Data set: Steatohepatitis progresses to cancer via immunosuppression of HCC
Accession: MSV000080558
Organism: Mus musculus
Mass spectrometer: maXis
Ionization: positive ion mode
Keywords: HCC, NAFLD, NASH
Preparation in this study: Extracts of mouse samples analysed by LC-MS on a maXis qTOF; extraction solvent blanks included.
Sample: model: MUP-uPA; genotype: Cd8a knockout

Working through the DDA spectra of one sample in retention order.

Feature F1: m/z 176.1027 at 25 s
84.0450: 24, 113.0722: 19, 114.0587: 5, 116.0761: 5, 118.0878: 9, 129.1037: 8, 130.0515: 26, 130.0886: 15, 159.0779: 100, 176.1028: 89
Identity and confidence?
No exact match. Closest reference: Glutamine, N-ethyl-, CCNC(CCC(N)=O)C(=O)O ([M+H]+ 175.1077), shifted by +0.9952 (+N -CH). Ion C6H14N3O3+, neutral C6H13N3O3. The scaffold is a hypothesis.
Assigned peaks: 84.0450: C4H6NO+ (loss of C2H8N2O2); 113.0722: C5H9N2O+ (loss of CH5NO2); 130.0515: C5H8NO3+ (loss of CH6N2); 159.0779: C6H11N2O3+ (loss of NH3); 176.1028: precursor

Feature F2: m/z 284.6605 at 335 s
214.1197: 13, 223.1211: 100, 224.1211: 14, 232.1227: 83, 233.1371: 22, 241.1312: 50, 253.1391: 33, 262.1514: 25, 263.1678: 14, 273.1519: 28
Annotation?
Unassigned.

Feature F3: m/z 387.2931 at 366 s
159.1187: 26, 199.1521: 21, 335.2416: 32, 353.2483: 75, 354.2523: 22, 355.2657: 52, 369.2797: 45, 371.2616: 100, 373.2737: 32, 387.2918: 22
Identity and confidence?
Best ion formula, uncertain: C25H39O3+.
Assigned peaks: 159.1187: C12H15+; 335.2416: C24H31O+ (loss of CH8O2); 353.2483: C24H33O2+ (loss of CH6O); 355.2657: C24H35O2+ (loss of CH4O); 369.2797: C25H37O2+ (loss of H2O); 371.2616: C24H35O3+ (loss of CH4); 373.2737: C24H37O3+ (loss of CH2); 387.2918: precursor

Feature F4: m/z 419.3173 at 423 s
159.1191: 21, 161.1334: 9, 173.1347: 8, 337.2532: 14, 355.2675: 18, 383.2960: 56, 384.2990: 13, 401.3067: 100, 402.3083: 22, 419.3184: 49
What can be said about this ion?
Level 3: related to the [M+H]+ ion of a known compound, COC(=O)CCC(C)C1CCC2C3CC(=O)C4CC(O)CCC4(C)C3CCC12C, with +CH2 (+14.0157 Da). Likely C26H42O4, observed as [M+H]+. Most simply one more CH2 (methylated form or homolog), position undetermined. The formula is firmer than the structure.
Assigned peaks: 159.1191: C12H15+; 161.1334: C12H17+; 173.1347: C13H17+; 337.2532: C24H33O+ (loss of C2H10O3); 355.2675: C24H35O2+ (loss of C2H8O2); 383.2960: C26H39O2+ (loss of 2 H2O); 401.3067: C26H41O3+ (loss of H2O)
